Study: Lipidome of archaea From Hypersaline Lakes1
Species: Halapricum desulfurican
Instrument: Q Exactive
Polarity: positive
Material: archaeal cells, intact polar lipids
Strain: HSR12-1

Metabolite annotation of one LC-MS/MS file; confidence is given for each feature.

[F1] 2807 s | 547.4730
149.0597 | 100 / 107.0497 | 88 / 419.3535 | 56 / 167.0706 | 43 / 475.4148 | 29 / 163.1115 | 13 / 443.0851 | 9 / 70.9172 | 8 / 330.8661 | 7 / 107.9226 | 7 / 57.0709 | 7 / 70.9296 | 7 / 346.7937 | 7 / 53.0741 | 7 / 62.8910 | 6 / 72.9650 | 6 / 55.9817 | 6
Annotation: Composition C35H63O4+; not identified further. Class: Fatty Acyls. Estimated probability 0.99.
Peak assignments: 419.3535 C27H47O3+; 167.0706 C9H11O3+; 149.0597 C9H9O2+; 107.0497 C7H7O+; 57.0709 C4H9+

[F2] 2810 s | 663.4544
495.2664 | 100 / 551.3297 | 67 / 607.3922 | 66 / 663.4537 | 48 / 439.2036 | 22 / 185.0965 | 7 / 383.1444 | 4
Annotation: Level 2: Tris(2,4-di-tert-butylphenyl)phosphate | C42H63O4P | [M+H]+ | CC(C)(C)c1ccc(OP(=O)(Oc2ccc(C(C)(C)C)cc2C(C)(C)C)Oc2ccc(C(C)(C)C)cc2C(C)(C)C)c(C(C)(C)C)c1.
Peak assignments: 663.4537 C42H64O4P+ (precursor); 607.3922 C38H56O4P+ (C4H8 lost); 551.3297 C34H48O4P+

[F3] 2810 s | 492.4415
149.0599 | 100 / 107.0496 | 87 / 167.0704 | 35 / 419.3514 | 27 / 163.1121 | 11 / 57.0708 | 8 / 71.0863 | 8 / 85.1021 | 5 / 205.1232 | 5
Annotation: C31H58NO3+; most likely C31H54O3 as [M+NH4]+. No structure assigned. Class: Fatty Acyls. Estimated probability 0.99.
Peak assignments: 205.1232 C13H17O2+; 167.0704 C9H11O3+; 163.1121 C11H15O+; 149.0599 C9H9O2+; 107.0496 C7H7O+; 85.1021 C6H13+; 71.0863 C5H11+; 57.0708 C4H9+
Possible structures for C31H54O3 [M+NH4]+ (probability): octadecyl 3-(3-tert-butyl-4-hydroxyphenyl)propanoate, CCCCCCCCCCCCCCCCCCOC(=O)CCc1ccc(O)c(C(C)(C)C)c1 (0.62); tetradecyl 3-(3,5-ditert-butyl-4-hydroxyphenyl)propanoate, CCCCCCCCCCCCCCOC(=O)CCc1cc(C(C)(C)C)c(O)c(C(C)(C)C)c1 (0.04); not listed (0.34)

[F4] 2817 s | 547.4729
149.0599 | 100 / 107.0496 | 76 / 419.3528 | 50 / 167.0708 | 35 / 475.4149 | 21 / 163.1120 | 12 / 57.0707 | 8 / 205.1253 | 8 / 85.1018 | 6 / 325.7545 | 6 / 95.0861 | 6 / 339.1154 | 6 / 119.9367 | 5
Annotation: Composition C35H63O4+; not identified further. Estimated probability 0.99.
Peak assignments: 419.3528 C27H47O3+; 167.0708 C9H11O3+; 163.1120 C11H15O+; 149.0599 C9H9O2+; 107.0496 C7H7O+; 95.0861 C7H11+; 85.1018 C6H13+; 57.0707 C4H9+

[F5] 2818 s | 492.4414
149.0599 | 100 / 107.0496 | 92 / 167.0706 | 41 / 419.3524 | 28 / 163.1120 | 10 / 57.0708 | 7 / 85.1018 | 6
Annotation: C31H58NO3+; most likely C31H54O3 as [M+NH4]+. No structure assigned. Class: Fatty Acyls. Estimated probability 0.99.
Peak assignments: 167.0706 C9H11O3+; 163.1120 C11H15O+; 149.0599 C9H9O2+; 107.0496 C7H7O+; 85.1018 C6H13+; 57.0708 C4H9+
Possible structures for C31H54O3 [M+NH4]+ (probability): octadecyl 3-(3-tert-butyl-4-hydroxyphenyl)propanoate, CCCCCCCCCCCCCCCCCCOC(=O)CCc1ccc(O)c(C(C)(C)C)c1 (0.62); tetradecyl 3-(3,5-ditert-butyl-4-hydroxyphenyl)propanoate, CCCCCCCCCCCCCCOC(=O)CCc1cc(C(C)(C)C)c(O)c(C(C)(C)C)c1 (0.04); not listed (0.34)

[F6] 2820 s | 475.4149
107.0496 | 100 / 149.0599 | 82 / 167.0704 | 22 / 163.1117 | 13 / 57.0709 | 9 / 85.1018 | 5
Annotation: Composition C31H55O3+; not identified further. Class: Fatty Acyls. Possibly formed in the source. Estimated probability 1.00.
Peak assignments: 167.0704 C9H11O3+; 163.1117 C11H15O+; 149.0599 C9H9O2+; 107.0496 C7H7O+; 85.1018 C6H13+; 57.0709 C4H9+

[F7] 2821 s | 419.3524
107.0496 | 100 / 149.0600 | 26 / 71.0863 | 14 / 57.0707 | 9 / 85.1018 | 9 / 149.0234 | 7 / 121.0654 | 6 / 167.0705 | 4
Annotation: Composition C27H47O3+; not identified further. Class: Fatty Acyls. Possibly formed in the source. Estimated probability 1.00.
Peak assignments: 167.0705 C9H11O3+; 149.0600 C9H9O2+; 121.0654 C8H9O+; 107.0496 C7H7O+; 85.1018 C6H13+; 71.0863 C5H11+; 57.0707 C4H9+

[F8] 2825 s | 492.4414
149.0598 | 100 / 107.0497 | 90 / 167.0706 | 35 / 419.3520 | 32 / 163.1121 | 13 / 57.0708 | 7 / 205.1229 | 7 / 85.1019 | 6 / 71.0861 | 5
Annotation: C31H58NO3+; most likely C31H54O3 as [M+NH4]+. No structure assigned. Estimated probability 0.99.
Peak assignments: 205.1229 C13H17O2+; 167.0706 C9H11O3+; 163.1121 C11H15O+; 149.0598 C9H9O2+; 107.0497 C7H7O+; 85.1019 C6H13+; 71.0861 C5H11+; 57.0708 C4H9+
Possible structures for C31H54O3 [M+NH4]+ (probability): octadecyl 3-(3-tert-butyl-4-hydroxyphenyl)propanoate, CCCCCCCCCCCCCCCCCCOC(=O)CCc1ccc(O)c(C(C)(C)C)c1 (0.62); tetradecyl 3-(3,5-ditert-butyl-4-hydroxyphenyl)propanoate, CCCCCCCCCCCCCCOC(=O)CCc1cc(C(C)(C)C)c(O)c(C(C)(C)C)c1 (0.04); not listed (0.34)

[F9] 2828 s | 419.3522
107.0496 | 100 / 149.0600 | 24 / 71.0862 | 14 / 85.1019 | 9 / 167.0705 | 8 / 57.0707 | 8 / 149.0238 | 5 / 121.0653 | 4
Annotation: Composition C27H47O3+; not identified further. Class: Fatty Acyls. Estimated probability 1.00.
Peak assignments: 167.0705 C9H11O3+; 149.0600 C9H9O2+; 121.0653 C8H9O+; 107.0496 C7H7O+; 85.1019 C6H13+; 71.0862 C5H11+; 57.0707 C4H9+

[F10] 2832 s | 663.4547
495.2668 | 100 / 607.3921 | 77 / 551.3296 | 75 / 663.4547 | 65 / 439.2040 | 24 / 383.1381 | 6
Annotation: [M+H]+, C42H63O4P, CC(C)(C)c1ccc(OP(=O)(Oc2ccc(C(C)(C)C)cc2C(C)(C)C)Oc2ccc(C(C)(C)C)cc2C(C)(C)C)c(C(C)(C)C)c1, Tris(2,4-di-tert-butylphenyl)phosphate [level 2]. Class: Organic acids and derivatives / Organic phosphoric acids and derivatives.
Peak assignments: 663.4547 C42H64O4P+ (precursor); 607.3921 C38H56O4P+ (C4H8 lost); 551.3296 C34H48O4P+; 495.2668 C30H40O4P+

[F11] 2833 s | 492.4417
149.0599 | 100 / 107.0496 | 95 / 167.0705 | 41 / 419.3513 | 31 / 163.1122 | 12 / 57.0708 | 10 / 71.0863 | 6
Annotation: C31H58NO3+; most likely C31H54O3 as [M+NH4]+. No structure assigned. Class: Fatty Acyls. Estimated probability 0.99.
Peak assignments: 167.0705 C9H11O3+; 163.1122 C11H15O+; 149.0599 C9H9O2+; 107.0496 C7H7O+; 71.0863 C5H11+; 57.0708 C4H9+
Possible structures for C31H54O3 [M+NH4]+ (probability): octadecyl 3-(3-tert-butyl-4-hydroxyphenyl)propanoate, CCCCCCCCCCCCCCCCCCOC(=O)CCc1ccc(O)c(C(C)(C)C)c1 (0.62); tetradecyl 3-(3,5-ditert-butyl-4-hydroxyphenyl)propanoate, CCCCCCCCCCCCCCOC(=O)CCc1cc(C(C)(C)C)c(O)c(C(C)(C)C)c1 (0.04); not listed (0.34)

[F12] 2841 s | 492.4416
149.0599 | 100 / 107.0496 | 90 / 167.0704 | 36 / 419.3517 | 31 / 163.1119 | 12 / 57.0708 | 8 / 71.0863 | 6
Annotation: C31H58NO3+; most likely C31H54O3 as [M+NH4]+. No structure assigned. Class: Fatty Acyls. Estimated probability 0.99.
Peak assignments: 167.0704 C9H11O3+; 163.1119 C11H15O+; 149.0599 C9H9O2+; 107.0496 C7H7O+; 71.0863 C5H11+; 57.0708 C4H9+
Possible structures for C31H54O3 [M+NH4]+ (probability): octadecyl 3-(3-tert-butyl-4-hydroxyphenyl)propanoate, CCCCCCCCCCCCCCCCCCOC(=O)CCc1ccc(O)c(C(C)(C)C)c1 (0.62); tetradecyl 3-(3,5-ditert-butyl-4-hydroxyphenyl)propanoate, CCCCCCCCCCCCCCOC(=O)CCc1cc(C(C)(C)C)c(O)c(C(C)(C)C)c1 (0.04); not listed (0.34)

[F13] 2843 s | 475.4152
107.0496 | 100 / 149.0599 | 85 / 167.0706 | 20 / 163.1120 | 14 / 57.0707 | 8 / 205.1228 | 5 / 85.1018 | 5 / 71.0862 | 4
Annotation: Composition C31H55O3+; not identified further. Class: Fatty Acyls. Possibly formed in the source. Estimated probability 1.00.
Peak assignments: 205.1228 C13H17O2+; 167.0706 C9H11O3+; 163.1120 C11H15O+; 149.0599 C9H9O2+; 107.0496 C7H7O+; 85.1018 C6H13+; 71.0862 C5H11+; 57.0707 C4H9+

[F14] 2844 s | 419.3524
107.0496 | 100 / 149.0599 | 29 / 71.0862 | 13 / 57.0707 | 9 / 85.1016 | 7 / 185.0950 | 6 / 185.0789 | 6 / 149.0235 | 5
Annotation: Composition C27H47O3+; not identified further. Class: Fatty Acyls. Possibly formed in the source. Estimated probability 1.00.
Peak assignments: 149.0599 C9H9O2+; 107.0496 C7H7O+; 85.1016 C6H13+; 71.0862 C5H11+; 57.0707 C4H9+

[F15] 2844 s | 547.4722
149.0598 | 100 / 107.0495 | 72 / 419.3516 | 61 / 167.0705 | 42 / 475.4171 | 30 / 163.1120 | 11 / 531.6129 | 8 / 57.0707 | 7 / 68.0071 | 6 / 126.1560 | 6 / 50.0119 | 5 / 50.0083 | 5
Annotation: Composition C35H63O4+; not identified further. Class: Fatty Acyls. Estimated probability 0.99.
Peak assignments: 475.4171 C31H55O3+ (C4H8O lost); 167.0705 C9H11O3+; 163.1120 C11H15O+; 149.0598 C9H9O2+; 107.0495 C7H7O+; 57.0707 C4H9+

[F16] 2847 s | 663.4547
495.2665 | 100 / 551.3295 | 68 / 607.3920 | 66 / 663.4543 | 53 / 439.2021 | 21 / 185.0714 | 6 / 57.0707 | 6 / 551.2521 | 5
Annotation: [M+H]+, C42H63O4P, c1cc(C(C)(C)C)cc(C(C)(C)C)c1OP(=O)(Oc1ccc(C(C)(C)C)cc1C(C)(C)C)Oc1ccc(C(C)(C)C)cc1C(C)(C)C, Tris(2,4-di-tert-butylphenyl)phosphate [level 2].
Peak assignments: 663.4543 C42H64O4P+ (precursor); 551.3295 C34H48O4P+

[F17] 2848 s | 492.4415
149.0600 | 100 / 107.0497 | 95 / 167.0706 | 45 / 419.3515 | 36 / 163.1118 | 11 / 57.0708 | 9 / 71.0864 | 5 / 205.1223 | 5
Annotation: C31H58NO3+; most likely C31H54O3 as [M+NH4]+. No structure assigned. Estimated probability 0.99.
Peak assignments: 167.0706 C9H11O3+; 163.1118 C11H15O+; 149.0600 C9H9O2+; 107.0497 C7H7O+; 71.0864 C5H11+; 57.0708 C4H9+
Possible structures for C31H54O3 [M+NH4]+ (probability): octadecyl 3-(3-tert-butyl-4-hydroxyphenyl)propanoate, CCCCCCCCCCCCCCCCCCOC(=O)CCc1ccc(O)c(C(C)(C)C)c1 (0.62); tetradecyl 3-(3,5-ditert-butyl-4-hydroxyphenyl)propanoate, CCCCCCCCCCCCCCOC(=O)CCc1cc(C(C)(C)C)c(O)c(C(C)(C)C)c1 (0.04); not listed (0.34)

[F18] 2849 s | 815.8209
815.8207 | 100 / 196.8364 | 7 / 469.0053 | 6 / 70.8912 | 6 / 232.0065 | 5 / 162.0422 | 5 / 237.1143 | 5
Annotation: Unknown.

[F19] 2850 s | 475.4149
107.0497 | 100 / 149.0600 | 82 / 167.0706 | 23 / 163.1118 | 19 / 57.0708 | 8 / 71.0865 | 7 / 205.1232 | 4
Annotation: Composition C31H55O3+; not identified further. Class: Fatty Acyls. Possibly formed in the source. Estimated probability 1.00.
Peak assignments: 205.1232 C13H17O2+; 167.0706 C9H11O3+; 163.1118 C11H15O+; 149.0600 C9H9O2+; 107.0497 C7H7O+; 71.0865 C5H11+; 57.0708 C4H9+

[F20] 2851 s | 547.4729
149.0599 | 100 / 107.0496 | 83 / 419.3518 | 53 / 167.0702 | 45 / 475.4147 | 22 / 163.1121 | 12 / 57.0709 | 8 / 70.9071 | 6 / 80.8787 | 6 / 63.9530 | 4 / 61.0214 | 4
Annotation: Composition C35H63O4+; not identified further. Class: Fatty Acyls. Estimated probability 0.99.
Peak assignments: 167.0702 C9H11O3+; 163.1121 C11H15O+; 149.0599 C9H9O2+; 107.0496 C7H7O+; 57.0709 C4H9+

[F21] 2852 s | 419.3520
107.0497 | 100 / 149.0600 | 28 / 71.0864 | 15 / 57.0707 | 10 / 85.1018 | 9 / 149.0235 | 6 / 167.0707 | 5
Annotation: Composition C27H47O3+; not identified further. Class: Fatty Acyls. Possibly formed in the source. Estimated probability 1.00.
Peak assignments: 167.0707 C9H11O3+; 149.0600 C9H9O2+; 107.0497 C7H7O+; 85.1018 C6H13+; 71.0864 C5H11+; 57.0707 C4H9+

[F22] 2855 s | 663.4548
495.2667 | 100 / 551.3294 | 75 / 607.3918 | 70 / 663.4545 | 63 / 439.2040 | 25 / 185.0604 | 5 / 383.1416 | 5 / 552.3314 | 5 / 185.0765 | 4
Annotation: Level 2: Tris(2,4-di-tert-butylphenyl)phosphate | C42H63O4P | [M+H]+ | CC(C)(C)c1ccc(OP(=O)(Oc2ccc(C(C)(C)C)cc2C(C)(C)C)Oc2ccc(C(C)(C)C)cc2C(C)(C)C)c(C(C)(C)C)c1. (Organic acids and derivatives / Organic phosphoric acids and derivatives).
Peak assignments: 663.4545 C42H64O4P+ (precursor); 551.3294 C34H48O4P+; 439.2040 C26H32O4P+; 383.1416 C22H24O4P+
